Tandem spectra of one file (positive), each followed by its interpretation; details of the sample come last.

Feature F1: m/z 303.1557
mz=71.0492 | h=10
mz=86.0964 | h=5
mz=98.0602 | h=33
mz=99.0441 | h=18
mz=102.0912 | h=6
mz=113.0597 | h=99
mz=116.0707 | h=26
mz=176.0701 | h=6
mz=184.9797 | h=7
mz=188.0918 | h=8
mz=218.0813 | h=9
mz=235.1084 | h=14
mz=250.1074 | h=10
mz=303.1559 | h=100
Ion formula C13H23N2O6+; adduct and structure open. Retention 21 s.
Fragment ions: 71.0492 C4H7O+; 86.0964 C5H12N+; 98.0602 C5H8NO+; 99.0441 C5H7O2+; 102.0912 C5H12NO+; 113.0597 C6H9O2+; 116.0707 C5H10NO2+; 176.0701 C10H10NO2+; 188.0918 C8H14NO4+; 218.0813 C12H12NO3+; 235.1084 C12H15N2O3+; 250.1074 C13H16NO4+; 303.1559 C13H23N2O6+ (precursor)

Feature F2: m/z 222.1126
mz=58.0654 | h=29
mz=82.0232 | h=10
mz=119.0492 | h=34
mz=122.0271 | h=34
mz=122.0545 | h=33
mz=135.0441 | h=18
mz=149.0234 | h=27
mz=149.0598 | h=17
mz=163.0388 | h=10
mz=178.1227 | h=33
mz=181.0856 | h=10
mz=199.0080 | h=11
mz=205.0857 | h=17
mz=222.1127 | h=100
Ion formula C12H16NO3+; adduct and structure open. Retention 22 s.
Fragment ions: 119.0492 C8H7O+; 135.0441 C8H7O2+; 149.0234 C8H5O3+; 149.0598 C9H9O2+; 163.0388 C9H7O3+; 178.1227 C11H16NO+; 181.0856 C10H13O3+; 205.0857 C12H13O3+; 222.1127 C12H16NO3+ (precursor)

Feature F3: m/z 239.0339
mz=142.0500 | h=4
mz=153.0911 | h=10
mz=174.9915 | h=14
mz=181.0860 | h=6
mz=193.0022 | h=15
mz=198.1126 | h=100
Unassigned. Retention 23 s.

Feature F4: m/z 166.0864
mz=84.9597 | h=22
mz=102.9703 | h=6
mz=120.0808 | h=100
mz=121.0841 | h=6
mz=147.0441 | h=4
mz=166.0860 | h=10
Ion formula C9H12NO2+; adduct and structure open. Retention 25 s.
Fragment ions: 120.0808 C8H10N+; 166.0860 C9H12NO2+ (precursor)

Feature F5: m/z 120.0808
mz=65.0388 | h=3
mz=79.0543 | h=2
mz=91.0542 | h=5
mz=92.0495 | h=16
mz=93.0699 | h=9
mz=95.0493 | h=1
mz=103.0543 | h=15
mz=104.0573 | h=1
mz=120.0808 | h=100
Ion formula C8H10N+; adduct and structure open. Retention 26 s.
Fragment ions: 65.0388 C5H5+; 79.0543 C6H7+; 91.0542 C7H7+; 92.0495 C6H6N+; 93.0699 C7H9+; 103.0543 C8H7+; 120.0808 C8H10N+ (precursor)

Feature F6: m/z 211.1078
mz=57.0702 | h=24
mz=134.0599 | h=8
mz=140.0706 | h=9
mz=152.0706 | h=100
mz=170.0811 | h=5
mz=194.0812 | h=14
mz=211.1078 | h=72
Ion formula C10H15N2O3+; adduct and structure open. Retention 27 s.
Ranked candidates for C10H14N2O3 [M+H]+: CC(=O)NCc1c(CO)cnc(C)c1O 0.14; CC(=O)NCc1c(O)c(=O)cc(C)n1C 0.05; other 0.81
Fragment ions: 57.0702 C4H9+; 134.0599 C8H8NO+; 140.0706 C7H10NO2+; 152.0706 C8H10NO2+; 170.0811 C8H12NO3+; 194.0812 C10H12NO3+; 211.1078 C10H15N2O3+ (precursor)

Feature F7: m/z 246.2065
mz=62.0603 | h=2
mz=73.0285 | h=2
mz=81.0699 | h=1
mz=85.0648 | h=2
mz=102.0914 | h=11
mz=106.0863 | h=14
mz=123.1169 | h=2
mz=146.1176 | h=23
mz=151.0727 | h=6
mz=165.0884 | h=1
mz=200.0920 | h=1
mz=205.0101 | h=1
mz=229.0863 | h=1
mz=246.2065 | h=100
Ion formula C13H28NO3+; adduct and structure open. Retention 27 s.
Fragment ions: 62.0603 C2H8NO+; 73.0285 C3H5O2+; 81.0699 C6H9+; 85.0648 C5H9O+; 102.0914 C5H12NO+; 106.0863 C4H12NO2+; 123.1169 C9H15+; 146.1176 C7H16NO2+; 246.2065 C13H28NO3+ (precursor)

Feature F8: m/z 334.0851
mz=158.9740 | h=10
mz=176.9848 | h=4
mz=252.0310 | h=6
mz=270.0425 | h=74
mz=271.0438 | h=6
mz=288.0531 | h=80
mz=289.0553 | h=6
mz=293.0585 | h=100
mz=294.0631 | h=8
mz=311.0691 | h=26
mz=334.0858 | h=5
No confident match or formula. Retention 28 s.

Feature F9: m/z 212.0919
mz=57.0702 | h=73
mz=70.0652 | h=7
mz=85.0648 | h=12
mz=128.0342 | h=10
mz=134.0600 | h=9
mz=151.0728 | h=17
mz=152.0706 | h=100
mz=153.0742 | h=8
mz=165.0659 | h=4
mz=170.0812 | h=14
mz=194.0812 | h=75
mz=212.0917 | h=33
Ion formula C10H14NO4+; adduct and structure open. Retention 29 s.
Fragment ions: 57.0702 C4H9+; 70.0652 C4H8N+; 85.0648 C5H9O+; 128.0342 C5H6NO3+; 134.0600 C8H8NO+; 152.0706 C8H10NO2+; 170.0812 C8H12NO3+; 194.0812 C10H12NO3+; 212.0917 C10H14NO4+ (precursor)

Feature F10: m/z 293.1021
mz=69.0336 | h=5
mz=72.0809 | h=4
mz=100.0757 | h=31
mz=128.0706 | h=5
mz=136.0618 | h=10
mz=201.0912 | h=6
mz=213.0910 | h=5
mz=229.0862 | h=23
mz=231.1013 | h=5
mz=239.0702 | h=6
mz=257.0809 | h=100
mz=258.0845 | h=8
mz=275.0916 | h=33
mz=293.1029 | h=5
[M+H]+ of C15H16O6: Altenuene, COc1cc(O)c2c(c1)C1=CC(O)C(O)CC1(C)OC2=O. Retention 30 s.
Ranked candidates for C15H16O6 [M+H]+: Altenuene, COc1cc(O)c2c(c1)C1=CC(O)C(O)CC1(C)OC2=O 0.90; other 0.10
Fragment ions: 69.0336 C4H5O+; 201.0912 C13H13O2+; 213.0910 C14H13O2+; 229.0862 C14H13O3+; 231.1013 C14H15O3+; 239.0702 C15H11O3+; 257.0809 C15H13O4+; 275.0916 C15H15O5+; 293.1029 C15H17O6+ (precursor)

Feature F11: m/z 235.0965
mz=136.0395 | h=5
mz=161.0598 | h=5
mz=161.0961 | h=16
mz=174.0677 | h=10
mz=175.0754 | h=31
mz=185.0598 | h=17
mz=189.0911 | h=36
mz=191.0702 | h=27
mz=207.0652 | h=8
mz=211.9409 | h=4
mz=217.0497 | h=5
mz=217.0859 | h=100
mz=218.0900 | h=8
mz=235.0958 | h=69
Ion C13H15O4+, likely [M+H]+ of C13H14O4; structure open. Retention 31 s.
Fragment ions: 161.0598 C10H9O2+; 161.0961 C11H13O+; 174.0677 C11H10O2+•; 175.0754 C11H11O2+; 185.0598 C12H9O2+; 189.0911 C12H13O2+; 191.0702 C11H11O3+; 207.0652 C11H11O4+; 217.0859 C13H13O3+; 235.0958 C13H15O4+ (precursor)

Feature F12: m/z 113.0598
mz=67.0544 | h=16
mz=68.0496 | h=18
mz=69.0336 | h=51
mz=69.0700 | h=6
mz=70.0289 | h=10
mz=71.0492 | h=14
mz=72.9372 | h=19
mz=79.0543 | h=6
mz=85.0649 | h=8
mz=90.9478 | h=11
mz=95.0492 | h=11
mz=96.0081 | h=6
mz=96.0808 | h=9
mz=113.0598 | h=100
Ion formula C6H9O2+; adduct and structure open. Retention 33 s.
Ranked candidates for C6H10O3 [M+H-H2O]+: (Hydroxyethyl)methacrylate, C=C(C)C(=O)OCCO 0.14; other 0.86
Fragment ions: 67.0544 C5H7+; 69.0336 C4H5O+; 69.0700 C5H9+; 71.0492 C4H7O+; 85.0649 C5H9O+; 95.0492 C6H7O+; 113.0598 C6H9O2+ (precursor)

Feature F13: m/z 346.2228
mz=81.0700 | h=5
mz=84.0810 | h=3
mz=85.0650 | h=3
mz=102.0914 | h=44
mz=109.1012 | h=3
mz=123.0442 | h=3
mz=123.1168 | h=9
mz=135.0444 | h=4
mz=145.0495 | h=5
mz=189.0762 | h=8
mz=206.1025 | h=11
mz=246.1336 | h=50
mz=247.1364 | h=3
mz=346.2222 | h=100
Ion C17H32NO6+, likely [M+H]+ of C17H31NO6; structure open. Retention 37 s.
Ranked candidates for C17H31NO6 [M+H]+: CC1(C)CC(O)CC(C)(C)N1CCOC(=O)CCC(=O)OCCO (in silico) 0.16; COC(=O)CC(OCCN1C(C)(C)CC(O)CC1(C)C)C(=O)OC 0.03; other 0.81
Fragment ions: 81.0700 C6H9+; 84.0810 C5H10N+; 85.0650 C5H9O+; 102.0914 C5H12NO+; 109.1012 C8H13+; 123.0442 C7H7O2+; 123.1168 C9H15+; 135.0444 C8H7O2+; 145.0495 C6H9O4+; 189.0762 C8H13O5+; 206.1025 C8H16NO5+; 246.1336 C11H20NO5+; 346.2222 C17H32NO6+ (precursor)

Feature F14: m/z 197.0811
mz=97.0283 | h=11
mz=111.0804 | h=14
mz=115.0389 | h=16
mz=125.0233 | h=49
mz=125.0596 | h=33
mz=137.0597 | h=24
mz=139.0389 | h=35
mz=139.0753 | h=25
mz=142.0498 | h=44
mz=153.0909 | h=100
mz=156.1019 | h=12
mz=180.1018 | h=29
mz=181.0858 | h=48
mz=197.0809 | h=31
Ion formula C10H13O4+; adduct and structure open. Retention 38 s.
Fragment ions: 97.0283 C5H5O2+; 111.0804 C7H11O+; 115.0389 C5H7O3+; 125.0233 C6H5O3+; 125.0596 C7H9O2+; 137.0597 C8H9O2+; 139.0389 C7H7O3+; 139.0753 C8H11O2+; 153.0909 C9H13O2+; 197.0809 C10H13O4+ (precursor)

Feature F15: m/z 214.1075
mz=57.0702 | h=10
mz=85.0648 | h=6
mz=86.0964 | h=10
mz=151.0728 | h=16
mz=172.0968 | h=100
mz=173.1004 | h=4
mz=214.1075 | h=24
Ion formula C10H16NO4+; adduct and structure open. Retention 39 s.
Fragment ions: 57.0702 C4H9+; 85.0648 C5H9O+; 86.0964 C5H12N+; 172.0968 C8H14NO3+; 214.1075 C10H16NO4+ (precursor)

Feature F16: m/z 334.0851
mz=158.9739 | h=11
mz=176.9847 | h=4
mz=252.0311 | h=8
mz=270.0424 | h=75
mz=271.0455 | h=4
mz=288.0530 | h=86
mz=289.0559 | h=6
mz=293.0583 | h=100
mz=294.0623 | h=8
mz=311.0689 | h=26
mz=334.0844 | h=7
No annotation. Retention 42 s.

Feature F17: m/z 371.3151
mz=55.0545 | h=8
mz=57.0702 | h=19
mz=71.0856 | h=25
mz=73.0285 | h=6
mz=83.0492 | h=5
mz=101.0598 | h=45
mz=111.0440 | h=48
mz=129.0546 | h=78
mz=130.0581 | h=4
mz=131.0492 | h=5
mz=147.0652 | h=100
Neutral formula C22H42O4 ([M+H]+); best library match Di(2-ethylhexyl) adipate, SMILES CCCCC(CC)COC(=O)CCCCC(=O)OCC(CC)CCCC. Regioisomers cannot be ruled out by MS2. Retention 42 s.
Fragment ions: 55.0545 C4H7+; 57.0702 C4H9+ (piece *CCCC); 71.0856 C5H11+; 83.0492 C5H7O+; 101.0598 C5H9O2+; 111.0440 C6H7O2+; 129.0546 C6H9O3+; 147.0652 C6H11O4+

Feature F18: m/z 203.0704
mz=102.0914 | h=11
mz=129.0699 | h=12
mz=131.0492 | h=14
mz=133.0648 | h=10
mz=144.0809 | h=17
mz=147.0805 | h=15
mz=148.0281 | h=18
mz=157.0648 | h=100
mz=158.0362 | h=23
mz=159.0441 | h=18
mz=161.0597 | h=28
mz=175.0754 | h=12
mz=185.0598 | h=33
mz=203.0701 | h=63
Ion formula C12H11O3+; adduct and structure open. Retention 44 s.
Fragment ions: 129.0699 C10H9+; 131.0492 C9H7O+; 133.0648 C9H9O+; 147.0805 C10H11O+; 157.0648 C11H9O+; 158.0362 C10H6O2+•; 159.0441 C10H7O2+; 161.0597 C10H9O2+; 175.0754 C11H11O2+; 185.0598 C12H9O2+; 203.0701 C12H11O3+ (precursor)

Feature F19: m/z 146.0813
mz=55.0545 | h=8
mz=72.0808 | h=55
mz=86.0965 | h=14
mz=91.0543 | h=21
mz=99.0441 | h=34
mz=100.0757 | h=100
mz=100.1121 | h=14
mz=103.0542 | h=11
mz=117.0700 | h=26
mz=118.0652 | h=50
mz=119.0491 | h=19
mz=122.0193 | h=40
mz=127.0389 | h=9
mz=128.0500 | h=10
Ion C6H12NO3+, likely [M+H]+ of C6H11NO3; structure open. Retention 45 s.
Ranked candidates for C6H11NO3 [M+H]+: 2-formamido-3-methylbutanoic acid, CC(C)C(NC=O)C(=O)O 0.48; other 0.52
Fragment ions: 55.0545 C4H7+; 72.0808 C4H10N+; 99.0441 C5H7O2+; 100.0757 C5H10NO+

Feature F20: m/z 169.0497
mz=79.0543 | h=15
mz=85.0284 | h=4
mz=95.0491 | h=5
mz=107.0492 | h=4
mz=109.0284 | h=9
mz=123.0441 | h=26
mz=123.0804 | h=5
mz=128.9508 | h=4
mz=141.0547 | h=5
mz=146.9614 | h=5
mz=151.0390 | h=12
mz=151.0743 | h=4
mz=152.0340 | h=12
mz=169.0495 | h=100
Ion C8H9O4+, likely [M+H]+ of C8H8O4; structure open. Retention 46 s.
Ranked candidates for C8H8O4 [M+H]+: Norcantharidin, O=C1OC(=O)C2C3CCC(O3)C12 0.10; 5,7,9-trioxatricyclo[6.3.0.02,6]undec-10-en-4-one, O=C1CC2C(O1)OC1OC=CC12 0.04; other 0.86
Fragment ions: 79.0543 C6H7+; 85.0284 C4H5O2+; 95.0491 C6H7O+; 107.0492 C7H7O+; 109.0284 C6H5O2+; 123.0441 C7H7O2+; 141.0547 C7H9O3+; 151.0390 C8H7O3+; 169.0495 C8H9O4+ (precursor)

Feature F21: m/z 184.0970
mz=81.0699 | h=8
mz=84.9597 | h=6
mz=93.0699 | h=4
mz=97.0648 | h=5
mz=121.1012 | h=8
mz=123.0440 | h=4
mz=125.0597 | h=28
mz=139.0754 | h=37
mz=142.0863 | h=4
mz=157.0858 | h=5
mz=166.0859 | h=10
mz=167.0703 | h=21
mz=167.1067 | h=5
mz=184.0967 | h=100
Ion formula C9H14NO3+; adduct and structure open. Retention 46 s.
Fragment ions: 81.0699 C6H9+; 93.0699 C7H9+; 97.0648 C6H9O+; 123.0440 C7H7O2+; 125.0597 C7H9O2+; 139.0754 C8H11O2+; 142.0863 C7H12NO2+; 157.0858 C8H13O3+; 166.0859 C9H12NO2+; 167.0703 C9H11O3+; 184.0967 C9H14NO3+ (precursor)

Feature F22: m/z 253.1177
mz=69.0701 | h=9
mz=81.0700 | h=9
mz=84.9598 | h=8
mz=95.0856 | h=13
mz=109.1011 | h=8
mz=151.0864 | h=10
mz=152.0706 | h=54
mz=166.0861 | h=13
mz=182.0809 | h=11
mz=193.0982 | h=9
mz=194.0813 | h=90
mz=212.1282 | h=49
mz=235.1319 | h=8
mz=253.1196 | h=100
Ion C12H17N2O4+, likely [M+H]+ of C12H16N2O4; structure open. Retention 48 s.
Ranked candidates for C12H16N2O4 [M+H]+: CC(=O)NCc1c(COC(C)=O)cnc(C)c1O (in silico) 0.09; N-[[3-(acetamidomethoxy)phenoxy]methyl]acetamide, CC(=O)NCOc1cccc(OCNC(C)=O)c1 0.04; COC(=O)C1(NC(C)=O)CC(C)C(C)=C(C#N)O1 0.03; other 0.84
Fragment ions: 69.0701 C5H9+; 81.0700 C6H9+; 95.0856 C7H11+; 109.1011 C8H13+; 151.0864 C8H11N2O+; 152.0706 C8H10NO2+; 166.0861 C9H12NO2+; 182.0809 C9H12NO3+; 193.0982 C10H13N2O2+; 194.0813 C10H12NO3+; 253.1196 C12H17N2O4+ (precursor)

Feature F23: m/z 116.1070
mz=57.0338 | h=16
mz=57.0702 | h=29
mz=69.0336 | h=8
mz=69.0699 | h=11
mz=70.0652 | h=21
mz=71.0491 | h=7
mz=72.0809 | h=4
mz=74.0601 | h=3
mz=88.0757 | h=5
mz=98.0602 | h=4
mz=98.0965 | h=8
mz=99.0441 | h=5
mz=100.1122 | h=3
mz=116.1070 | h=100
Ion formula C6H14NO+; adduct and structure open. Retention 48 s.
Fragment ions: 57.0338 C3H5O+; 57.0702 C4H9+; 69.0699 C5H9+; 70.0652 C4H8N+; 71.0491 C4H7O+; 72.0809 C4H10N+; 74.0601 C3H8NO+; 88.0757 C4H10NO+; 98.0965 C6H12N+; 116.1070 C6H14NO+ (precursor)

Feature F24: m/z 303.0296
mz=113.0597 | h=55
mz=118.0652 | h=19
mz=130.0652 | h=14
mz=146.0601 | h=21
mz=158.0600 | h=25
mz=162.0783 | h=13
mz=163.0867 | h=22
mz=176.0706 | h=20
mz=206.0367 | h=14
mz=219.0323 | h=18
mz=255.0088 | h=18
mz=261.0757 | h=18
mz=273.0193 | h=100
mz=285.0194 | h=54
Ion C12H13Cl2N2O3+, likely [M+H]+ of C12H12Cl2N2O3; structure open. Retention 51 s.
Fragment ions: 113.0597 C6H9O2+; 118.0652 C8H8N+; 130.0652 C9H8N+; 146.0601 C9H8NO+; 158.0600 C10H8NO+; 162.0783 C9H10N2O+•; 163.0867 C9H11N2O+; 176.0706 C10H10NO2+; 206.0367 C11H9ClNO+; 219.0323 C11H8ClN2O+; 255.0088 C11H9Cl2N2O+; 273.0193 C11H11Cl2N2O2+; 285.0194 C12H11Cl2N2O2+

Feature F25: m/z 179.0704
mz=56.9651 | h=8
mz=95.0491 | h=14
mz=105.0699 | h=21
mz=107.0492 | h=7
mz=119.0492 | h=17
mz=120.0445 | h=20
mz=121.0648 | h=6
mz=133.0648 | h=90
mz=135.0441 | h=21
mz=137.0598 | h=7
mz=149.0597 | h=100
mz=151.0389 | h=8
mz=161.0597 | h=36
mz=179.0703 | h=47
Ion C10H11O3+, likely [M+H]+ of C10H10O3; structure open. Retention 53 s.
Fragment ions: 95.0491 C6H7O+; 105.0699 C8H9+; 107.0492 C7H7O+; 119.0492 C8H7O+; 121.0648 C8H9O+; 133.0648 C9H9O+; 135.0441 C8H7O2+; 137.0598 C8H9O2+; 149.0597 C9H9O2+; 151.0389 C8H7O3+; 161.0597 C10H9O2+; 179.0703 C10H11O3+ (precursor)

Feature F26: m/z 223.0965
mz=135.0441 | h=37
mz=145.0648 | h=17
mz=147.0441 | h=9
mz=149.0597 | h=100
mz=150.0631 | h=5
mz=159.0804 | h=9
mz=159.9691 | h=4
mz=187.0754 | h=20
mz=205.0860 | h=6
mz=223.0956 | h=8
Ion formula C12H15O4+; adduct and structure open. Retention 54 s.
Fragment ions: 135.0441 C8H7O2+; 145.0648 C10H9O+; 147.0441 C9H7O2+; 149.0597 C9H9O2+; 159.0804 C11H11O+; 187.0754 C12H11O2+; 205.0860 C12H13O3+; 223.0956 C12H15O4+ (precursor)

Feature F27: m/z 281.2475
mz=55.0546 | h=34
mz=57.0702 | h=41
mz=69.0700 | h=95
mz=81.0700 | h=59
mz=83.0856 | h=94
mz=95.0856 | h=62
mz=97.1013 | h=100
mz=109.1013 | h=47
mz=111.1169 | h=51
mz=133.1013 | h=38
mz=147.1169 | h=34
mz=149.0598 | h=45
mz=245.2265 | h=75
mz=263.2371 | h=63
Ion formula C18H33O2+; adduct and structure open. Likely class: Fatty Acyls. Retention 62 s.
Fragment ions: 55.0546 C4H7+; 57.0702 C4H9+; 69.0700 C5H9+; 81.0700 C6H9+; 83.0856 C6H11+; 95.0856 C7H11+; 97.1013 C7H13+; 109.1013 C8H13+; 111.1169 C8H15+; 133.1013 C10H13+; 147.1169 C11H15+; 245.2265 C18H29+; 263.2371 C18H31O+

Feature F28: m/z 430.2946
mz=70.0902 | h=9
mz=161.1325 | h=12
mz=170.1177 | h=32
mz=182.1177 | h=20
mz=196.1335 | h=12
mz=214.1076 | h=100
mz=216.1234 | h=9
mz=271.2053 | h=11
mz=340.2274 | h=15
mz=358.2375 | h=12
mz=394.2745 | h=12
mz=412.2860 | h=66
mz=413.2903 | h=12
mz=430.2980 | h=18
Level 3: C26H39NO4 | [M+H]+ | CCC(C)c1c(O)c(C(=O)C2C3C(C)CC(C)CC3C=CC2C2(C)OC2C)c(O)n1C or isomer. Retention 70 s.
Fragment ions: 161.1325 C12H17+; 170.1177 C9H16NO2+; 182.1177 C10H16NO2+; 196.1335 C11H18NO2+; 214.1076 C10H16NO4+; 340.2274 C22H30NO2+; 358.2375 C22H32NO3+; 394.2745 C26H36NO2+; 412.2860 C26H38NO3+; 430.2980 C26H40NO4+ (precursor)

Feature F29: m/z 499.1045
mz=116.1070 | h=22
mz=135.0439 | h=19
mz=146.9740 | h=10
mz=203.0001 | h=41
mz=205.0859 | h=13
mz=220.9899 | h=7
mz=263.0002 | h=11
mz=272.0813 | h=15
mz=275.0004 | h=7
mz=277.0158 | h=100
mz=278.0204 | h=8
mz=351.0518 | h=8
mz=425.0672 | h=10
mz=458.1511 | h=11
Not annotated. Retention 70 s.

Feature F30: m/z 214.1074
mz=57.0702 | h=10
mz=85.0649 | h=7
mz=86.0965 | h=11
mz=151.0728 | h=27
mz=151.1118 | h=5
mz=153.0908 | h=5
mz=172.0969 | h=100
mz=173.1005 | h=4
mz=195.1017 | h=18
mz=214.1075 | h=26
Ion formula C10H16NO4+; adduct and structure open. Retention 70 s.
Fragment ions: 57.0702 C4H9+; 85.0649 C5H9O+; 86.0965 C5H12N+; 153.0908 C9H13O2+; 172.0969 C8H14NO3+; 214.1075 C10H16NO4+ (precursor)

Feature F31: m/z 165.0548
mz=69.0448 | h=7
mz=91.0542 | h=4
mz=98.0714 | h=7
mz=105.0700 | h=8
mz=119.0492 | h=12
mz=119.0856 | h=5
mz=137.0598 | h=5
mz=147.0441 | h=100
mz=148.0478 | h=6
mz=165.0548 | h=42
Ion formula C9H9O3+; adduct and structure open. Likely class: Cinnamic acids and derivatives. Retention 72 s.
Fragment ions: 91.0542 C7H7+; 119.0492 C8H7O+; 137.0598 C8H9O2+; 147.0441 C9H7O2+; 165.0548 C9H9O3+ (precursor)

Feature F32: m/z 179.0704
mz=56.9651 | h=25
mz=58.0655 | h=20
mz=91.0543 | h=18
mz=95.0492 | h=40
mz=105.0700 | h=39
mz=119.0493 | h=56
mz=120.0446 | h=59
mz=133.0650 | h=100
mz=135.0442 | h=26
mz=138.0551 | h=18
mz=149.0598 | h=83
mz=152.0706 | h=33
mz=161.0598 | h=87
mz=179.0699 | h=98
Ion C10H11O3+, likely [M+H]+ of C10H10O3; structure open. Retention 74 s.
Fragment ions: 91.0543 C7H7+; 95.0492 C6H7O+; 105.0700 C8H9+; 119.0493 C8H7O+; 133.0650 C9H9O+; 135.0442 C8H7O2+; 149.0598 C9H9O2+; 161.0598 C10H9O2+; 179.0699 C10H11O3+ (precursor)

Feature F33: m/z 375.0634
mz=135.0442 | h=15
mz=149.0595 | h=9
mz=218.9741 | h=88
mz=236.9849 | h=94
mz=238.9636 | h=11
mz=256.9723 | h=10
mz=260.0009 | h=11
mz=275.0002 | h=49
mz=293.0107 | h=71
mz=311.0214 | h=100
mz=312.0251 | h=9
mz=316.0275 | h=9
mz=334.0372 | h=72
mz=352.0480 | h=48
Unassigned. Retention 77 s.

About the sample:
Species: Alternaria
Instrument: Q Exactive
Method: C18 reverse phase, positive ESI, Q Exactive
Extract: ethyl acetate
Material: fungal culture extract
Time: 3 weeks
Project: Chemical and Genetic Fungal Diversity
Keywords: LCMS, ALTERNARIA
Accession: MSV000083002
